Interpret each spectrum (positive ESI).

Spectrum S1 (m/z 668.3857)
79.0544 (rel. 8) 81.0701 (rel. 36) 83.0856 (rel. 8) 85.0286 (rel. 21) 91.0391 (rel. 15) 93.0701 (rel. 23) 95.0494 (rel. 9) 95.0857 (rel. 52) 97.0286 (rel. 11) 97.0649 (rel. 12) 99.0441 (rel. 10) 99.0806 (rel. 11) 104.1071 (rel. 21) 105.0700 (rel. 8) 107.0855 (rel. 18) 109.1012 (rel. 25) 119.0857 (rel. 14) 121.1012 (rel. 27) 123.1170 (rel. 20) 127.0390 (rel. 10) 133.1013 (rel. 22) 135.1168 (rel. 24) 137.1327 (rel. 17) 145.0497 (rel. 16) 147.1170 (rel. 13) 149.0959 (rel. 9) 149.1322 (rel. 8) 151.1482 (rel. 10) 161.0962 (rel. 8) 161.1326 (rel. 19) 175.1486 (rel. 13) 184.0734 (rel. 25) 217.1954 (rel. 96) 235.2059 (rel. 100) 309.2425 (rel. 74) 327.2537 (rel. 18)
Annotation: The ion is C31H58NO14+. Retention 546 s.
Assigned peaks: 79.0544 C6H7+ | 81.0701 C6H9+ | 83.0856 C6H11+ | 85.0286 C4H5O2+ | 91.0391 C3H7O3+ | 93.0701 C7H9+ | 95.0494 C6H7O+ | 95.0857 C7H11+ | 97.0286 C5H5O2+ | 97.0649 C6H9O+ | 99.0441 C5H7O2+ | 99.0806 C6H11O+ | 105.0700 C8H9+ | 107.0855 C8H11+ | 109.1012 C8H13+ | 119.0857 C9H11+ | 121.1012 C9H13+ | 123.1170 C9H15+ | 127.0390 C6H7O3+ | 133.1013 C10H13+ | 135.1168 C10H15+ | 137.1327 C10H17+ | 145.0497 C6H9O4+ | 147.1170 C11H15+ | 149.0959 C10H13O+ | 149.1322 C11H17+ | 151.1482 C11H19+ | 161.0962 C11H13O+ | 161.1326 C12H17+ | 175.1486 C13H19+ | 184.0734 C9H12O4+• | 217.1954 C16H25+ | 235.2059 C16H27O+ | 309.2425 C19H33O3+ | 327.2537 C19H35O4+

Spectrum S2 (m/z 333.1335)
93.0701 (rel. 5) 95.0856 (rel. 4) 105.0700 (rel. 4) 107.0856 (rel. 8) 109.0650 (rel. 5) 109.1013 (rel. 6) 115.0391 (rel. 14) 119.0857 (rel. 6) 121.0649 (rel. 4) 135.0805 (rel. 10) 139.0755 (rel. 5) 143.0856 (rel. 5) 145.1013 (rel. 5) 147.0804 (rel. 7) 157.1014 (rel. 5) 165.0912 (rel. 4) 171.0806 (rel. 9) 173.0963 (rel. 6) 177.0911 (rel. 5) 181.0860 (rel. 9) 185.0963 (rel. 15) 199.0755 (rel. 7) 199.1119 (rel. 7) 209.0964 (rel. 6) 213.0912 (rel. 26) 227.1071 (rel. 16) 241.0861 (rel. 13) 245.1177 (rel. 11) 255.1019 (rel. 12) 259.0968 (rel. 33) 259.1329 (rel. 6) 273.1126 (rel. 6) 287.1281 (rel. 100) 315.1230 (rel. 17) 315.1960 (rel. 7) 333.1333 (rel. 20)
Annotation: Ion C18H21O6+, likely [M+H]+ of C18H20O6; structure open. Retention 564 s.
Assigned peaks: 93.0701 C7H9+ | 95.0856 C7H11+ | 105.0700 C8H9+ | 107.0856 C8H11+ | 109.0650 C7H9O+ | 109.1013 C8H13+ | 115.0391 C5H7O3+ | 119.0857 C9H11+ | 121.0649 C8H9O+ | 135.0805 C9H11O+ | 139.0755 C8H11O2+ | 143.0856 C11H11+ | 145.1013 C11H13+ | 147.0804 C10H11O+ | 157.1014 C12H13+ | 165.0912 C10H13O2+ | 171.0806 C12H11O+ | 173.0963 C12H13O+ | 177.0911 C11H13O2+ | 181.0860 C10H13O3+ | 185.0963 C13H13O+ | 199.0755 C13H11O2+ | 199.1119 C14H15O+ | 209.0964 C15H13O+ | 213.0912 C14H13O2+ | 227.1071 C15H15O2+ | 241.0861 C15H13O3+ | 245.1177 C15H17O3+ | 255.1019 C16H15O3+ | 259.0968 C15H15O4+ | 259.1329 C16H19O3+ | 273.1126 C16H17O4+ | 287.1281 C17H19O4+ | 315.1230 C18H19O5+ | 333.1333 precursor

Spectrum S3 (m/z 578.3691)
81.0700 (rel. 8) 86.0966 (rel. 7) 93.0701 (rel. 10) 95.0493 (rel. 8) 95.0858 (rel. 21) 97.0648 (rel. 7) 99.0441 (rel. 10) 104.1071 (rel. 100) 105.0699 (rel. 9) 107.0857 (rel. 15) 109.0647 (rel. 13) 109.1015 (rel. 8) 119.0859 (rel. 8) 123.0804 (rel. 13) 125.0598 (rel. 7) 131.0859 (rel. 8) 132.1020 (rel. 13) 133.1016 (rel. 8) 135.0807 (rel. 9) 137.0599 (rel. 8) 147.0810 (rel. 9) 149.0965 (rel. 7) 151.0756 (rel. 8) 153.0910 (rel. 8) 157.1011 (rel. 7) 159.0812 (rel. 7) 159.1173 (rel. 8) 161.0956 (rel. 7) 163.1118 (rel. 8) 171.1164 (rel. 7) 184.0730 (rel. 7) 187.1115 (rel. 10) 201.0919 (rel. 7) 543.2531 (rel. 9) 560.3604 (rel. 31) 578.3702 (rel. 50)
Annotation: Best ion formula, uncertain: C32H52NO8+. Retention 531 s.
Assigned peaks: 81.0700 C6H9+ | 86.0966 C5H12N+ | 93.0701 C7H9+ | 95.0493 C6H7O+ | 95.0858 C7H11+ | 97.0648 C6H9O+ | 99.0441 C5H7O2+ | 104.1071 C5H14NO+ | 105.0699 C8H9+ | 107.0857 C8H11+ | 109.0647 C7H9O+ | 109.1015 C8H13+ | 119.0859 C9H11+ | 123.0804 C8H11O+ | 125.0598 C7H9O2+ | 131.0859 C10H11+ | 132.1020 C6H14NO2+ | 133.1016 C10H13+ | 135.0807 C9H11O+ | 137.0599 C8H9O2+ | 147.0810 C10H11O+ | 149.0965 C10H13O+ | 151.0756 C9H11O2+ | 153.0910 C9H13O2+ | 157.1011 C12H13+ | 159.0812 C11H11O+ | 159.1173 C12H15+ | 161.0956 C11H13O+ | 163.1118 C11H15O+ | 171.1164 C13H15+ | 187.1115 C13H15O+ | 201.0919 C13H13O2+ | 560.3604 C32H50NO7+ | 578.3702 precursor

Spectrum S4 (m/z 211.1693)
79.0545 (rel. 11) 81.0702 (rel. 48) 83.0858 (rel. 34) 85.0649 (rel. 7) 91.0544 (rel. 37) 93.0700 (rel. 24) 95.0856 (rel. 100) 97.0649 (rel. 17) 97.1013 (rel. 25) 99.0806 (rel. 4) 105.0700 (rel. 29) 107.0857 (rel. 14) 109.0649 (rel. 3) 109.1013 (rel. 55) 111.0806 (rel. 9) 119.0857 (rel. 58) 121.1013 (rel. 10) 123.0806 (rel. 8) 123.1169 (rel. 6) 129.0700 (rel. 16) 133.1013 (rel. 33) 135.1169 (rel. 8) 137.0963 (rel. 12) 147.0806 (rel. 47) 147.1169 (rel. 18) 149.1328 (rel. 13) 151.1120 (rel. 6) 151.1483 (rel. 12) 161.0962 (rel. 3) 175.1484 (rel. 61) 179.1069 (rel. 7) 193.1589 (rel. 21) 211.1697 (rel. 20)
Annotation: The ion is C13H23O2+. Retention 552 s.
Assigned peaks: 79.0545 C6H7+ | 81.0702 C6H9+ | 83.0858 C6H11+ | 85.0649 C5H9O+ | 91.0544 C7H7+ | 93.0700 C7H9+ | 95.0856 C7H11+ | 97.0649 C6H9O+ | 97.1013 C7H13+ | 105.0700 C8H9+ | 107.0857 C8H11+ | 109.1013 C8H13+ | 111.0806 C7H11O+ | 121.1013 C9H13+ | 123.0806 C8H11O+ | 123.1169 C9H15+ | 133.1013 C10H13+ | 135.1169 C10H15+ | 137.0963 C9H13O+ | 147.1169 C11H15+ | 149.1328 C11H17+ | 151.1120 C10H15O+ | 151.1483 C11H19+ | 175.1484 C13H19+ | 193.1589 C13H21O+ | 211.1697 precursor

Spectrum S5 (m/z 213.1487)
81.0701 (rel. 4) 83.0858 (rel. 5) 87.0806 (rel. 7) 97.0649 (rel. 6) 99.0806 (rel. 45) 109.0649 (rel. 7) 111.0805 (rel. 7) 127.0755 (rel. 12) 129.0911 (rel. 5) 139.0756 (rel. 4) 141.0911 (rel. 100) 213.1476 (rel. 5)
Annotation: The ion is C12H21O3+. Retention 512 s.
Assigned peaks: 81.0701 C6H9+ | 83.0858 C6H11+ | 87.0806 C5H11O+ | 97.0649 C6H9O+ | 99.0806 C6H11O+ | 109.0649 C7H9O+ | 111.0805 C7H11O+ | 127.0755 C7H11O2+ | 129.0911 C7H13O2+ | 141.0911 C8H13O2+ | 213.1476 precursor

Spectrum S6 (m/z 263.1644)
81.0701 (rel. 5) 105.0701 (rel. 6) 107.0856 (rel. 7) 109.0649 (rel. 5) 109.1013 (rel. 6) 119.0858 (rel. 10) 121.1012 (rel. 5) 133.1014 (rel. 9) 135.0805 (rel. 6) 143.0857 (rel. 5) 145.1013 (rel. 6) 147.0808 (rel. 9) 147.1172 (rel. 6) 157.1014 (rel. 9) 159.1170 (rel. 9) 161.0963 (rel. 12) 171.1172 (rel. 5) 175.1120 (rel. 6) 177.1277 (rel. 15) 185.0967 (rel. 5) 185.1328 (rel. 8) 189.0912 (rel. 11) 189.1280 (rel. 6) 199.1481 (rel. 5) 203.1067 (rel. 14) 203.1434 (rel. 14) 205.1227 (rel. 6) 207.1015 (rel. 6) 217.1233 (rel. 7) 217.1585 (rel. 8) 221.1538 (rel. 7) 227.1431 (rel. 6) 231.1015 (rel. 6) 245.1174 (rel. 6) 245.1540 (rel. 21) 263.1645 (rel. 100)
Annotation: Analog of parthenolide (C=C1C(=O)OC2C1CCC(C)=CCCC1(C)OC21); mass difference +14.0157, +CH2. So [M+H]+ of C16H22O3. The scaffold is a hypothesis. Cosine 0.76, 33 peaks. Retention 508 s.
Assigned peaks: 81.0701 C6H9+ | 105.0701 C8H9+ | 107.0856 C8H11+ | 109.0649 C7H9O+ | 109.1013 C8H13+ | 119.0858 C9H11+ | 121.1012 C9H13+ | 133.1014 C10H13+ | 135.0805 C9H11O+ | 143.0857 C11H11+ | 145.1013 C11H13+ | 147.0808 C10H11O+ | 147.1172 C11H15+ | 157.1014 C12H13+ | 159.1170 C12H15+ | 161.0963 C11H13O+ | 171.1172 C13H15+ | 175.1120 C12H15O+ | 185.0967 C13H13O+ | 185.1328 C14H17+ | 189.0912 C12H13O2+ | 189.1280 C13H17O+ | 199.1481 C15H19+ | 203.1067 C13H15O2+ | 203.1434 C14H19O+ | 205.1227 C13H17O2+ | 217.1233 C14H17O2+ | 217.1585 C15H21O+ | 227.1431 C16H19O+ | 245.1540 C16H21O2+ | 263.1645 precursor

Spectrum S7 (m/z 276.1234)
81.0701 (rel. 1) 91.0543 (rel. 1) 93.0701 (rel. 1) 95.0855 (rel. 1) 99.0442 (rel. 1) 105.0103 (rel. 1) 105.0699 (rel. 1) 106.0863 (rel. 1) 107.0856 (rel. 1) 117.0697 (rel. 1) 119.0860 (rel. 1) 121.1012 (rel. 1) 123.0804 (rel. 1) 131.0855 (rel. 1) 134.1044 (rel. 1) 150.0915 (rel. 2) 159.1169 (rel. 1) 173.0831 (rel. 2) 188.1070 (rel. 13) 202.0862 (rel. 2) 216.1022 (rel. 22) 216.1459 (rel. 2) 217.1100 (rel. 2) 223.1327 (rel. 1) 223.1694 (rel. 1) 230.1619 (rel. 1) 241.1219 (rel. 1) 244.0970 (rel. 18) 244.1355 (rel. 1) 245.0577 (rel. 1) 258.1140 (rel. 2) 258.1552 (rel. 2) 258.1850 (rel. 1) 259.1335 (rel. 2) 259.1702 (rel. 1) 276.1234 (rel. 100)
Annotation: The ion is C15H18NO4+. Retention 523 s.
Assigned peaks: 81.0701 C6H9+ | 91.0543 C7H7+ | 93.0701 C7H9+ | 95.0855 C7H11+ | 99.0442 C5H7O2+ | 107.0856 C8H11+ | 117.0697 C9H9+ | 119.0860 C9H11+ | 121.1012 C9H13+ | 123.0804 C8H11O+ | 150.0915 C9H12NO+ | 159.1169 C12H15+ | 188.1070 C12H14NO+ | 202.0862 C12H12NO2+ | 216.1022 C13H14NO2+ | 244.0970 C14H14NO3+ | 276.1234 precursor

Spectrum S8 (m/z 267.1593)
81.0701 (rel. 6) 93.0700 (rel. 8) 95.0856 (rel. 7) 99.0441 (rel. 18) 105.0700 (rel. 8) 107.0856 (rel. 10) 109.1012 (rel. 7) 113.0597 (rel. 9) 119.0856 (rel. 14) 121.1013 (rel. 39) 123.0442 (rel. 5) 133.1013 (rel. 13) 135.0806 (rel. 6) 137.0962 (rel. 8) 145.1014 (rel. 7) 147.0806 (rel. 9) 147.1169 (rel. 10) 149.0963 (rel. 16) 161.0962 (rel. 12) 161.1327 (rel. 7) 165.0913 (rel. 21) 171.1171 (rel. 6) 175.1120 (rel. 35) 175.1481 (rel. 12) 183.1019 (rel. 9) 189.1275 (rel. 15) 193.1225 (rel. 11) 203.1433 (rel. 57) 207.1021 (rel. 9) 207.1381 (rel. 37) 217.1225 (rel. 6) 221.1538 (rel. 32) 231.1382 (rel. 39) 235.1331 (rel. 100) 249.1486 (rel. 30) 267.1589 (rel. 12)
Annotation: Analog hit: Psilostachyin B | C=C1C(=O)OC2C1CCC(C)=C1CCC(=O)OC12C | [M+H]+ | delta +4.0313 | +H4. That gives C15H22O4 ([M+H]+). The formula is firmer than the structure. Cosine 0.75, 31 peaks. Retention 512 s.
Assigned peaks: 81.0701 C6H9+ | 93.0700 C7H9+ | 95.0856 C7H11+ | 105.0700 C8H9+ | 107.0856 C8H11+ | 109.1012 C8H13+ | 119.0856 C9H11+ | 121.1013 C9H13+ | 133.1013 C10H13+ | 137.0962 C9H13O+ | 145.1014 C11H13+ | 147.0806 C10H11O+ | 147.1169 C11H15+ | 149.0963 C10H13O+ | 161.0962 C11H13O+ | 161.1327 C12H17+ | 165.0913 C10H13O2+ | 171.1171 C13H15+ | 175.1120 C12H15O+ | 175.1481 C13H19+ | 189.1275 C13H17O+ | 193.1225 C12H17O2+ | 203.1433 C14H19O+ | 207.1021 C12H15O3+ | 207.1381 C13H19O2+ | 217.1225 C14H17O2+ | 221.1538 C14H21O2+ | 231.1382 C15H19O2+ | 235.1331 C14H19O3+ | 249.1486 C15H21O3+ | 267.1589 precursor

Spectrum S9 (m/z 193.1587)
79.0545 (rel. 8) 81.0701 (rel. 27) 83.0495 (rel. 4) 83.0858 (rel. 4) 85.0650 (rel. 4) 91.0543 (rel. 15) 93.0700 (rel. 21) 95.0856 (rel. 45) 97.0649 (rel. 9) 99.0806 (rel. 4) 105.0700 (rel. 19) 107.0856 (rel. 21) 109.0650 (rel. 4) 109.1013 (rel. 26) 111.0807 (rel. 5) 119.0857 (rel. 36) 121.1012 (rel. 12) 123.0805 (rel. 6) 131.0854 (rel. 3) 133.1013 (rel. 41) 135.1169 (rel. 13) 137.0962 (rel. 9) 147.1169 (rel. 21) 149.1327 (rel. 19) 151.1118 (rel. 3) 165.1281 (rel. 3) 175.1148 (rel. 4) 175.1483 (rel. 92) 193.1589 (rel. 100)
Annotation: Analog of b-Caryophyllene oxide (C=C1CCC2OC2(C)CCC2C1CC2(C)C); mass difference -28.0313, -C2H4. Ion C13H21O+, neutral C13H20O. The link is tentative. Co-elutes with S4, which gives this ion as a fragment: possibly formed in the source. Retention 552 s.
Assigned peaks: 79.0545 C6H7+ | 81.0701 C6H9+ | 83.0495 C5H7O+ | 83.0858 C6H11+ | 85.0650 C5H9O+ | 91.0543 C7H7+ | 93.0700 C7H9+ | 95.0856 C7H11+ | 97.0649 C6H9O+ | 105.0700 C8H9+ | 107.0856 C8H11+ | 109.0650 C7H9O+ | 109.1013 C8H13+ | 111.0807 C7H11O+ | 119.0857 C9H11+ | 121.1012 C9H13+ | 123.0805 C8H11O+ | 131.0854 C10H11+ | 133.1013 C10H13+ | 135.1169 C10H15+ | 137.0962 C9H13O+ | 147.1169 C11H15+ | 149.1327 C11H17+ | 151.1118 C10H15O+ | 165.1281 C11H17O+ | 175.1483 C13H19+ | 193.1589 precursor

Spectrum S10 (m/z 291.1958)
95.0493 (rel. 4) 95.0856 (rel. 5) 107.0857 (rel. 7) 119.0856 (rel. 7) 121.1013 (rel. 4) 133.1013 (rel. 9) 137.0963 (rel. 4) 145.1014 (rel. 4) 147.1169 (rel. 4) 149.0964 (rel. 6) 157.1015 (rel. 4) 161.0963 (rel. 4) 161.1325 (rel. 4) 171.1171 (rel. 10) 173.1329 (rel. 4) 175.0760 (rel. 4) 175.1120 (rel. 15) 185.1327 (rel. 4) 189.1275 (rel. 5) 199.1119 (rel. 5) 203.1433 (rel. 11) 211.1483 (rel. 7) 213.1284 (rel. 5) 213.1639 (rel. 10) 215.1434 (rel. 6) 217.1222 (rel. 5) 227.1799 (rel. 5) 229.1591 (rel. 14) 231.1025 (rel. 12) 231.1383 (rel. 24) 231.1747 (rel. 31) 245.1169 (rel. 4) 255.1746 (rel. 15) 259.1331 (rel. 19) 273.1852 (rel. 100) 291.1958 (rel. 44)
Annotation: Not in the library, but it fragments like androstanedione (CC12CCC3C(CCC4CC(=O)CCC43C)C1CCC2=O) offset by +1.9793 = +O -CH2. Ion C18H27O3+, neutral C18H26O3. Treat the relationship as a lead only. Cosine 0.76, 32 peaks. Retention 540 s.
Assigned peaks: 95.0493 C6H7O+ | 95.0856 C7H11+ | 107.0857 C8H11+ | 119.0856 C9H11+ | 121.1013 C9H13+ | 133.1013 C10H13+ | 137.0963 C9H13O+ | 145.1014 C11H13+ | 147.1169 C11H15+ | 149.0964 C10H13O+ | 157.1015 C12H13+ | 161.0963 C11H13O+ | 161.1325 C12H17+ | 171.1171 C13H15+ | 173.1329 C13H17+ | 175.1120 C12H15O+ | 185.1327 C14H17+ | 189.1275 C13H17O+ | 203.1433 C14H19O+ | 211.1483 C16H19+ | 213.1284 C15H17O+ | 213.1639 C16H21+ | 215.1434 C15H19O+ | 217.1222 C14H17O2+ | 227.1799 C17H23+ | 229.1591 C16H21O+ | 231.1383 C15H19O2+ | 231.1747 C16H23O+ | 255.1746 C18H23O+ | 273.1852 C18H25O2+ | 291.1958 precursor

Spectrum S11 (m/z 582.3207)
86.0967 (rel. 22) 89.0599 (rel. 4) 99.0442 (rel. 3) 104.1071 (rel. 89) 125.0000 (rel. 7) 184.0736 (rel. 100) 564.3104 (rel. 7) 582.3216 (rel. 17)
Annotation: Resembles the [M+H]+ spectrum of LPC 22:6 (m/z 568.3398); the precursor differs by +O -H2. That gives C30H48NO8P ([M+H]+). Most simply CH2 oxidized to a carbonyl, position undetermined. Treat the relationship as a lead only. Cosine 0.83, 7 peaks. Retention 528 s.
Assigned peaks: 86.0967 C5H12N+ | 104.1071 C5H14NO+ | 125.0000 C2H6O4P+ | 184.0736 C5H15NO4P+ | 564.3104 C30H47NO7P+ | 582.3216 precursor

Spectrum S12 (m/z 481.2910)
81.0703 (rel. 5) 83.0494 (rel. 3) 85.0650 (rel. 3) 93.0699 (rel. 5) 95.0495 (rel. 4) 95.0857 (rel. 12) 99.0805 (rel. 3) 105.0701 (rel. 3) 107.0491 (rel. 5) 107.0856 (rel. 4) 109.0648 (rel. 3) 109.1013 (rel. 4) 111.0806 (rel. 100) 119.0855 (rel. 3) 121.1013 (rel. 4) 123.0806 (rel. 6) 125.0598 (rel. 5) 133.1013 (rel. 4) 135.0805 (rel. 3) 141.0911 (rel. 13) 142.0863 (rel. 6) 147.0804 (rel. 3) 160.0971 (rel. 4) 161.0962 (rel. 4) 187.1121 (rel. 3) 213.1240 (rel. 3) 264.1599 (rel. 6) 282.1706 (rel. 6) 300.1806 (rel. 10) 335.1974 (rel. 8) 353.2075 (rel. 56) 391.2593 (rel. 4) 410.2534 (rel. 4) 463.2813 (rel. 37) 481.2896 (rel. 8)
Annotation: Best ion formula, uncertain: C25H41N2O7+. Retention 536 s.
Assigned peaks: 81.0703 C6H9+ | 93.0699 C7H9+ | 95.0495 C6H7O+ | 95.0857 C7H11+ | 107.0491 C7H7O+ | 111.0806 C7H11O+ | 123.0806 C8H11O+ | 125.0598 C7H9O2+ | 133.1013 C10H13+ | 141.0911 C8H13O2+ | 142.0863 C7H12NO2+ | 264.1599 C15H22NO3+ | 282.1706 C15H24NO4+ | 300.1806 C15H26NO5+ | 335.1974 C18H27N2O4+ | 353.2075 C18H29N2O5+ | 463.2813 C25H39N2O6+ | 481.2896 precursor

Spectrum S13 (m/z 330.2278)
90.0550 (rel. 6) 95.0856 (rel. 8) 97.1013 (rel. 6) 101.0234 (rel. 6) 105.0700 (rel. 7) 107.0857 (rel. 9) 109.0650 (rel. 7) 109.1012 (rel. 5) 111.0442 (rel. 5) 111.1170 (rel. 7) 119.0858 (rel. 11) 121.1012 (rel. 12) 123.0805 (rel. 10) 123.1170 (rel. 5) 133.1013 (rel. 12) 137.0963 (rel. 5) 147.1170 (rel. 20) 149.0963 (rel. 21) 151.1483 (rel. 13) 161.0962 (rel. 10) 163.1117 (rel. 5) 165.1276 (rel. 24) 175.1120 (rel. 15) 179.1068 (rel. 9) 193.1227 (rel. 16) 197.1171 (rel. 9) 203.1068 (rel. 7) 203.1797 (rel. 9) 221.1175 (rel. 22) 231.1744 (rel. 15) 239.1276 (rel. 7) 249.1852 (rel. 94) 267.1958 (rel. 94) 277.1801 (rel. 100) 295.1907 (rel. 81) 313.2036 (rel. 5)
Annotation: The ion is C17H32NO5+. Retention 517 s.
Assigned peaks: 95.0856 C7H11+ | 97.1013 C7H13+ | 101.0234 C4H5O3+ | 105.0700 C8H9+ | 107.0857 C8H11+ | 109.0650 C7H9O+ | 109.1012 C8H13+ | 111.0442 C6H7O2+ | 111.1170 C8H15+ | 119.0858 C9H11+ | 121.1012 C9H13+ | 123.0805 C8H11O+ | 123.1170 C9H15+ | 133.1013 C10H13+ | 137.0963 C9H13O+ | 147.1170 C11H15+ | 149.0963 C10H13O+ | 151.1483 C11H19+ | 161.0962 C11H13O+ | 163.1117 C11H15O+ | 165.1276 C11H17O+ | 175.1120 C12H15O+ | 179.1068 C11H15O2+ | 197.1171 C11H17O3+ | 203.1797 C15H23+ | 231.1744 C16H23O+ | 249.1852 C16H25O2+ | 267.1958 C16H27O3+ | 277.1801 C17H25O3+ | 295.1907 C17H27O4+

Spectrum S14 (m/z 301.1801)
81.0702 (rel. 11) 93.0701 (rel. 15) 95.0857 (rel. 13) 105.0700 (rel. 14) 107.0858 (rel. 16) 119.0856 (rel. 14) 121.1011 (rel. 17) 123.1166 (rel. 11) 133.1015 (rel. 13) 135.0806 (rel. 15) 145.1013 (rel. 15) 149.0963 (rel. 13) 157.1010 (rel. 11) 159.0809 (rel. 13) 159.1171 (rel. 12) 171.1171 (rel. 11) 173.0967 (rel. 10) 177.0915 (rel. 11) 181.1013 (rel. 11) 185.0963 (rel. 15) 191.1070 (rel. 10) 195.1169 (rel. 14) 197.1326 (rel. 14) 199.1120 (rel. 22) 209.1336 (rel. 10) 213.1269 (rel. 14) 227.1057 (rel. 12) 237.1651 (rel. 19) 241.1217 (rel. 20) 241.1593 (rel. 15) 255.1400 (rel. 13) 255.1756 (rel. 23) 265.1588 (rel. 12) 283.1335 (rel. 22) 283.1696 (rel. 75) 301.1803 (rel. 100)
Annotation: The ion is C19H25O3+. Retention 539 s.
Assigned peaks: 81.0702 C6H9+ | 93.0701 C7H9+ | 95.0857 C7H11+ | 105.0700 C8H9+ | 107.0858 C8H11+ | 119.0856 C9H11+ | 121.1011 C9H13+ | 123.1166 C9H15+ | 133.1015 C10H13+ | 135.0806 C9H11O+ | 145.1013 C11H13+ | 149.0963 C10H13O+ | 157.1010 C12H13+ | 159.0809 C11H11O+ | 159.1171 C12H15+ | 171.1171 C13H15+ | 173.0967 C12H13O+ | 177.0915 C11H13O2+ | 181.1013 C14H13+ | 185.0963 C13H13O+ | 191.1070 C12H15O2+ | 195.1169 C15H15+ | 197.1326 C15H17+ | 199.1120 C14H15O+ | 209.1336 C16H17+ | 213.1269 C15H17O+ | 241.1217 C16H17O2+ | 241.1593 C17H21O+ | 255.1756 C18H23O+ | 265.1588 C19H21O+ | 283.1696 C19H23O2+ | 301.1803 precursor

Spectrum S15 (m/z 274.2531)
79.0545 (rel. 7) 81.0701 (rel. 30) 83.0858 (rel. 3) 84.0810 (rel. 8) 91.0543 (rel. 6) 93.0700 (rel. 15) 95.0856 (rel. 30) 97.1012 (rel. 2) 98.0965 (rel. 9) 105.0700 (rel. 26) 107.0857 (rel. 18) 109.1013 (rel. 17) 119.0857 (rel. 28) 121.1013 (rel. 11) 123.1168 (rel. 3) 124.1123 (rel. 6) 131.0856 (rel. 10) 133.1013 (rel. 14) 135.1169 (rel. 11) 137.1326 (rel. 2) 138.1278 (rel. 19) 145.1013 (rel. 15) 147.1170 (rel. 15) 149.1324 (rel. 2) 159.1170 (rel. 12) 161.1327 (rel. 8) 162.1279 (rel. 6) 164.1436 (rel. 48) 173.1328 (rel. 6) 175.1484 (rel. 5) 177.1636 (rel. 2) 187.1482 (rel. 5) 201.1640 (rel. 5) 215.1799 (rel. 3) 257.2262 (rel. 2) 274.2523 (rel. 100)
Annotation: The ion is C19H32N+. Retention 532 s.
Assigned peaks: 79.0545 C6H7+ | 81.0701 C6H9+ | 83.0858 C6H11+ | 84.0810 C5H10N+ | 91.0543 C7H7+ | 93.0700 C7H9+ | 95.0856 C7H11+ | 97.1012 C7H13+ | 98.0965 C6H12N+ | 105.0700 C8H9+ | 107.0857 C8H11+ | 109.1013 C8H13+ | 119.0857 C9H11+ | 121.1013 C9H13+ | 123.1168 C9H15+ | 124.1123 C8H14N+ | 131.0856 C10H11+ | 133.1013 C10H13+ | 135.1169 C10H15+ | 137.1326 C10H17+ | 138.1278 C9H16N+ | 145.1013 C11H13+ | 147.1170 C11H15+ | 149.1324 C11H17+ | 159.1170 C12H15+ | 161.1327 C12H17+ | 162.1279 C11H16N+ | 164.1436 C11H18N+ | 173.1328 C13H17+ | 175.1484 C13H19+ | 177.1636 C13H21+ | 187.1482 C14H19+ | 201.1640 C15H21+ | 215.1799 C16H23+ | 274.2523 precursor

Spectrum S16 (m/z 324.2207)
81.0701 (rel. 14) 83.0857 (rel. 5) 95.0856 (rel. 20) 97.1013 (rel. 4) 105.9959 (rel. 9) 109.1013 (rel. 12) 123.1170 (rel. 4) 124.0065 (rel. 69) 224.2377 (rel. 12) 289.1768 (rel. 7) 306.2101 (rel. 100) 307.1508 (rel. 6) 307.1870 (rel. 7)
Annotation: Ion C15H34NO4S+, likely [M+H]+ of C15H33NO4S; structure open. Likely class: Organic sulfonic acids and derivatives. Retention 522 s.
Candidates for C15H33NO4S [M+H]+, with the chance of each: CCCCCCCCCCCCC(O)C(N)CS(=O)(=O)O (in silico): 0.13 | CC(C)CCCCCCCCCC(O)C(N)CS(=O)(=O)O (in silico): 0.03 | none of these: 0.84
Assigned peaks: 81.0701 C6H9+ | 83.0857 C6H11+ | 95.0856 C7H11+ | 105.9959 C2H4NO2S+ | 109.1013 C8H13+ | 123.1170 C9H15+ | 124.0065 C2H6NO3S+ | 224.2377 C15H30N+ | 306.2101 C15H32NO3S+

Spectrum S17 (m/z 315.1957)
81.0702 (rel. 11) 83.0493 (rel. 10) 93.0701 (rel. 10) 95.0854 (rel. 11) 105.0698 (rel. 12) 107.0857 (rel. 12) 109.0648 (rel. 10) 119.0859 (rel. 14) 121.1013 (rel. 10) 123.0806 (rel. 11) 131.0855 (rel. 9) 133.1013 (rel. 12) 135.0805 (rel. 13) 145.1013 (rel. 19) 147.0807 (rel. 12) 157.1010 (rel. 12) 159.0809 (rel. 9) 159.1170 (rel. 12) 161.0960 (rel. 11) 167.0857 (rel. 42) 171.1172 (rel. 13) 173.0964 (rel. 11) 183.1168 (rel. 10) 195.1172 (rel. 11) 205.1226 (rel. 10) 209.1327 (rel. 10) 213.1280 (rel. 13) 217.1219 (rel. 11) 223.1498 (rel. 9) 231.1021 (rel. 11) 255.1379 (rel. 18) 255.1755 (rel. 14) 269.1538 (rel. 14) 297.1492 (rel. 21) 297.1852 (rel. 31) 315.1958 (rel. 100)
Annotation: The ion is C20H27O3+. Retention 521 s.
Candidates for C20H26O3 [M+H]+, with the chance of each: 4-Oxoretinoic acid, CC(C=CC1=C(C)C(=O)CCC1(C)C)=CC=CC(C)=CC(=O)O: 0.45 | none of these: 0.55
Assigned peaks: 81.0702 C6H9+ | 83.0493 C5H7O+ | 93.0701 C7H9+ | 95.0854 C7H11+ | 105.0698 C8H9+ | 107.0857 C8H11+ | 109.0648 C7H9O+ | 119.0859 C9H11+ | 121.1013 C9H13+ | 123.0806 C8H11O+ | 131.0855 C10H11+ | 133.1013 C10H13+ | 135.0805 C9H11O+ | 145.1013 C11H13+ | 147.0807 C10H11O+ | 157.1010 C12H13+ | 159.0809 C11H11O+ | 159.1170 C12H15+ | 161.0960 C11H13O+ | 167.0857 C13H11+ | 171.1172 C13H15+ | 173.0964 C12H13O+ | 183.1168 C14H15+ | 195.1172 C15H15+ | 205.1226 C13H17O2+ | 209.1327 C16H17+ | 213.1280 C15H17O+ | 217.1219 C14H17O2+ | 231.1021 C14H15O3+ | 255.1379 C17H19O2+ | 255.1755 C18H23O+ | 269.1538 C18H21O2+ | 297.1852 C20H25O2+ | 315.1958 precursor

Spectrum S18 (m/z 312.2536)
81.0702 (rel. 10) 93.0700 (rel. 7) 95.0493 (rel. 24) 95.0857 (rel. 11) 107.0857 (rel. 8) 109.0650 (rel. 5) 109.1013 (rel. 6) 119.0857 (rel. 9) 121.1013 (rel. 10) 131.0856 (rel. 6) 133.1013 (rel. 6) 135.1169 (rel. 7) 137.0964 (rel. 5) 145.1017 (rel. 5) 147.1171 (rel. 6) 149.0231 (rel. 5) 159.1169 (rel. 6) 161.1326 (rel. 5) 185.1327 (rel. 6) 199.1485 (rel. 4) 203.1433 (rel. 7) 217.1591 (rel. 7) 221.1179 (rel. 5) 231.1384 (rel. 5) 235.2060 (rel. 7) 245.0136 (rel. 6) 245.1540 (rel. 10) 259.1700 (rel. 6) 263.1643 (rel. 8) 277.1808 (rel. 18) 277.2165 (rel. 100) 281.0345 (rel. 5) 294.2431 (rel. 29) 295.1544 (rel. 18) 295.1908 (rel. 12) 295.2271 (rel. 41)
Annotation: The ion is C18H34NO3+. Retention 545 s.
Assigned peaks: 81.0702 C6H9+ | 93.0700 C7H9+ | 95.0493 C6H7O+ | 95.0857 C7H11+ | 107.0857 C8H11+ | 109.0650 C7H9O+ | 109.1013 C8H13+ | 119.0857 C9H11+ | 121.1013 C9H13+ | 131.0856 C10H11+ | 133.1013 C10H13+ | 135.1169 C10H15+ | 137.0964 C9H13O+ | 145.1017 C11H13+ | 147.1171 C11H15+ | 159.1169 C12H15+ | 161.1326 C12H17+ | 199.1485 C15H19+ | 217.1591 C15H21O+ | 235.2060 C16H27O+ | 277.2165 C18H29O2+ | 294.2431 C18H32NO2+ | 295.2271 C18H31O3+

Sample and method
Source given for the study: Ocean Environmental Samples
MS platform: Q Exactive
Setting: ocean, CCE P2107 cruise
Method: Q Exactive
Dataset: 220420 CCEP2107JA EnvMetabOrbi
Accession: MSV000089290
